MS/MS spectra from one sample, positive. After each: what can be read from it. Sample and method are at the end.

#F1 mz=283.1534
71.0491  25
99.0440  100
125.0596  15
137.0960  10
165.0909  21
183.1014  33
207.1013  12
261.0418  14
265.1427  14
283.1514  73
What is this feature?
Not annotated. Elutes at 3.4 min.

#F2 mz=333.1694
99.0440  3 [C5H7O2+]
107.0855  2 [C8H11+]
109.0647  2 [C7H9O+]
121.0646  2 [C8H9O+]
137.0596  5 [C8H9O2+]
149.0596  6 [C9H9O2+]
167.0701  4 [C9H11O3+]
181.0854  2 [C10H13O3+]
217.0833  5
333.1688  100 [C19H25O5+ (precursor)]
What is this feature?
The ion is C19H25O5+. Elutes at 3.6 min.

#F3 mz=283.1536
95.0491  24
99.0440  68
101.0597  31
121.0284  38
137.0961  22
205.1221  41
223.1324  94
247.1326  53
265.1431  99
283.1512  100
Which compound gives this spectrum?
Not annotated. Elutes at 3.7 min.

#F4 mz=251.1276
131.0855  14 [C10H11+]
145.1010  26 [C11H13+]
159.0803  22 [C11H11O+ loss of C3H8O3]
169.1010  15 [C13H13+ loss of CH6O4]
173.0960  100 [C12H13O+ loss of C2H6O3]
187.1116  57 [C13H15O+ loss of CH2O2 + H2O]
191.1065  18 [C12H15O2+ loss of C2H4O2]
205.1221  14 [C13H17O2+ loss of CH2O2]
215.1065  68 [C14H15O2+ loss of 2 H2O]
233.1170  52 [C14H17O3+ loss of H2O]
What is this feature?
The ion is C14H19O4+. Elutes at 4.0 min.

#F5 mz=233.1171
83.0491  18 [C5H7O+]
131.0854  9 [C10H11+]
143.0854  9 [C11H11+ loss of C3H6O3]
145.1010  16 [C11H13+ loss of C3H4O3]
159.0803  9 [C11H11O+ loss of C3H6O2]
169.1010  10 [C13H13+ loss of CH2O2 + H2O]
173.0960  100 [C12H13O+ loss of C2H4O2]
187.1116  41 [C13H15O+ loss of CH2O2]
215.1066  47 [C14H15O2+ loss of H2O]
233.1169  49 [C14H17O3+ (precursor)]
Best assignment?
The ion is C14H17O3+. Co-elutes with F4, which gives this ion as a fragment: possibly formed in the source. Elutes at 4.1 min.

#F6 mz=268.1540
99.0440  21 [C5H7O2+]
145.1010  17 [C11H13+]
159.0803  16 [C11H11O+]
173.0960  100 [C12H13O+ loss of C2H9NO3]
187.1117  47 [C13H15O+ loss of CH7NO3]
191.1066  20 [C12H15O2+ loss of C2H7NO2]
209.1170  14 [C12H17O3+ loss of C2H5NO]
215.1066  97 [C14H15O2+ loss of 2 H2O + NH3]
233.1170  79 [C14H17O3+ loss of H2O + NH3]
251.1272  43 [C14H19O4+ loss of NH3]
Which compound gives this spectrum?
Likely formula C14H18O4 ([M+NH4]+, ion C14H22NO4+). Elutes at 4.1 min.

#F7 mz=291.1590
69.0335  21 [C4H5O+]
83.0491  21 [C5H7O+]
95.0855  22 [C7H11+]
107.0854  30 [C8H11+]
109.0647  28 [C7H9O+]
123.0804  23 [C8H11O+]
135.0803  33 [C9H11O+]
149.0960  29 [C10H13O+]
273.1486  34 [C17H21O3+ loss of H2O]
291.1579  100 [C17H23O4+ (precursor)]
Best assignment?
The ion is C17H23O4+. Elutes at 4.2 min.

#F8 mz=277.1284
105.0182  5 [C3H5O4+]
129.0181  7 [C5H5O4+]
131.0854  10 [C10H11+]
133.0494  13 [C5H9O4+]
145.1010  6 [C11H13+]
157.0494  100 [C7H9O4+]
173.0960  7
191.1065  24
203.0911  6 [C9H15O5+ loss of C3H6O2]
259.1690  8
Identity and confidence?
Triethyl citrate, CCOC(=O)CC(O)(CC(=O)OCC)C(=O)OCC or a close isomer (C12H20O7, [M+H]+). Elutes at 4.2 min.

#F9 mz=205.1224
69.0336  12 [C4H5O+]
95.0491  8 [C6H7O+]
109.0648  100 [C7H9O+ loss of C6H8O]
123.0803  6 [C8H11O+ loss of C5H6O]
145.0647  4 [C10H9O+ loss of C3H8O]
145.1011  9 [C11H13+ loss of C2H4O2]
159.1167  5 [C12H15+ loss of CH2O2]
163.1116  9 [C11H15O+ loss of C2H2O]
187.1117  10 [C13H15O+ loss of H2O]
205.1222  19 [C13H17O2+ (precursor)]
Best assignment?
The ion is C13H17O2+. Elutes at 4.3 min.

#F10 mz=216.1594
81.0698  4
83.0855  4 [C6H11+]
86.0963  55 [C5H12N+]
128.1069  64 [C7H14NO+ (*CN(CCCC)C(C)=O)]
157.1010  4
163.1480  6
170.1174  100 [C9H16NO2+ loss of C2H6O]
171.1203  6
174.1488  11 [C9H20NO2+ loss of C2H2O]
216.1604  5 [C11H22NO3+ (precursor)]
Which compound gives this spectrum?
C11H21NO3, seen as [M+H]+; assigned to Ethyl 3-(N-butylacetamido)propionate, CCCCN(CCC(=O)OCC)C(C)=O. Elutes at 4.3 min.
Ranked candidates for C11H21NO3 [M+H]+: Ethyl 3-(N-butylacetamido)propionate, CCCCN(CCC(=O)OCC)C(C)=O: 0.92; not listed: 0.08

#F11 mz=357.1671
93.0699  4 [C7H9+]
99.0440  5 [C5H7O2+]
137.0598  10 [C8H9O2+]
167.0702  5 [C9H11O3+]
203.0703  5 [C12H11O3+]
217.0835  18 [C11H14NaO3+]
307.0962  6
325.1064  4
327.1222  7
357.1670  100 [C19H26NaO5+ (precursor)]
Which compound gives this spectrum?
Likely formula C19H26O5 ([M+Na]+, ion C19H26NaO5+). Elutes at 4.4 min.

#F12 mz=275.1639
83.0491  38 [C5H7O+]
93.0698  15 [C7H9+]
107.0855  23 [C8H11+]
121.0647  26 [C8H9O+]
135.0804  40 [C9H11O+]
149.0960  20 [C10H13O+]
173.0960  17 [C12H13O+]
197.1323  13 [C15H17+ loss of C2H6O3]
257.1535  19 [C17H21O2+ loss of H2O]
275.1642  100 [C17H23O3+ (precursor)]
What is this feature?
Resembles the [M+H]+ spectrum of Rupestonic acid (C=C(C(=O)O)C1CCC(C)C2CC(=O)C(C)=C2C1, m/z 249.1485); the precursor differs by +C2H2. Likely C17H22O3, observed as [M+H]+. Treat the relationship as a lead only. Elutes at 4.4 min.

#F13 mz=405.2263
137.0595  6 [C8H9O2+]
179.0702  5 [C10H11O3+]
185.0960  36 [C13H13O+]
203.1065  100 [C13H15O2+]
204.1100  9
267.1740  12 [C19H23O+]
285.1847  6 [C19H25O2+]
387.2163  42 [C23H31O5+ loss of H2O]
388.2189  7
405.2253  36 [C23H33O6+ (precursor)]
Which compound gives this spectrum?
The ion is C23H33O6+. Elutes at 4.5 min.

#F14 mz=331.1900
59.0494  5 [C3H7O+]
203.1065  86 [C13H15O2+]
204.1098  6
211.0751  6
215.1065  7 [C14H15O2+]
217.0835  10
227.1428  6 [C16H19O+]
285.1845  7 [C19H25O2+ loss of CH2O2]
313.1799  6 [C20H25O3+ loss of H2O]
331.1893  100 [C20H27O4+ (precursor)]
Which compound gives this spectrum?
The ion is C20H27O4+. Elutes at 4.8 min.

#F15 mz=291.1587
69.0336  64 [C4H5O+]
93.0699  43 [C7H9+]
119.0855  47 [C9H11+]
121.0647  45 [C8H9O+]
123.0804  45 [C8H11O+]
151.0753  41 [C9H11O2+]
161.0961  51 [C11H13O+]
207.1014  90 [C12H15O3+ loss of C5H8O]
273.1482  47 [C17H21O3+ loss of H2O]
291.1574  100 [C17H23O4+ (precursor)]
Annotation?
The ion is C17H23O4+. Elutes at 5.0 min.

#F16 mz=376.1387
105.0334  5 [C7H5O+]
107.0854  3
123.0802  3
125.0960  3
149.0233  15 [C8H5O3+]
149.0595  100 [C9H9O2+]
150.0629  6
193.0494  10 [C10H9O4+]
Identity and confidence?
Likely formula C19H18O7 ([M+NH4]+, ion C19H22NO7+). Class: Benzene and substituted derivatives. Elutes at 5.1 min.

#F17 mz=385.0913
83.0855  3
95.0854  4
109.1011  4
149.0231  21 [C8H5O3+]
193.0494  89 [C10H9O4+]
194.0528  6
237.0755  100 [C12H13O5+]
238.0788  8
What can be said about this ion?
The ion is C20H17O8+. Elutes at 5.2 min.

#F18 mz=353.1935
59.0494  6 [C3H7O+]
81.0699  11 [C6H9+]
93.0698  10 [C7H9+]
95.0854  12 [C7H11+]
107.0855  9 [C8H11+]
109.1012  9 [C8H13+]
119.0854  5 [C9H11+]
121.1012  6 [C9H13+]
133.1009  5 [C10H13+]
353.1932  100 [C17H30NaO6+ (precursor)]
Annotation?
The ion is C17H30NaO6+. Another ion of the same compound would help confirm this. Elutes at 5.4 min.

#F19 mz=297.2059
57.0337  39 [C3H5O+]
57.0701  39 [C4H9+]
67.0543  40 [C5H7+]
81.0698  63 [C6H9+]
93.0698  50 [C7H9+]
95.0854  100 [C7H11+]
109.1011  50 [C8H13+]
119.0338  62 [C4H7O4+]
121.1011  52 [C9H13+]
177.1635  40 [C13H21+]
Best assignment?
The ion is C17H29O4+. Elutes at 5.5 min.

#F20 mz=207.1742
81.0698  26 [C6H9+]
84.9596  72
95.0854  34 [C7H11+]
109.1011  30 [C8H13+ loss of C6H10O]
119.0855  25 [C9H11+ loss of C5H12O]
133.1011  32 [C10H13+ loss of C4H10O]
143.9967  39
149.0960  28 [C10H13O+ loss of C4H10]
189.1636  82 [C14H21+ loss of H2O]
207.1741  100 [C14H23O+ (precursor)]
What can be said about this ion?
The ion is C14H23O+. Elutes at 5.6 min.

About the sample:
Source given for the study: built environment
MS platform: Q Exactive
Study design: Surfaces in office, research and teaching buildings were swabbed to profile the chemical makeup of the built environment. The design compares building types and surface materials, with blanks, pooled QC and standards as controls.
Sample metadata: setting: teaching building; extract: 50% ethanol; material: wood surface swab; surface location: Table; method: C18 positive ESI Q Exactive Plus
Project: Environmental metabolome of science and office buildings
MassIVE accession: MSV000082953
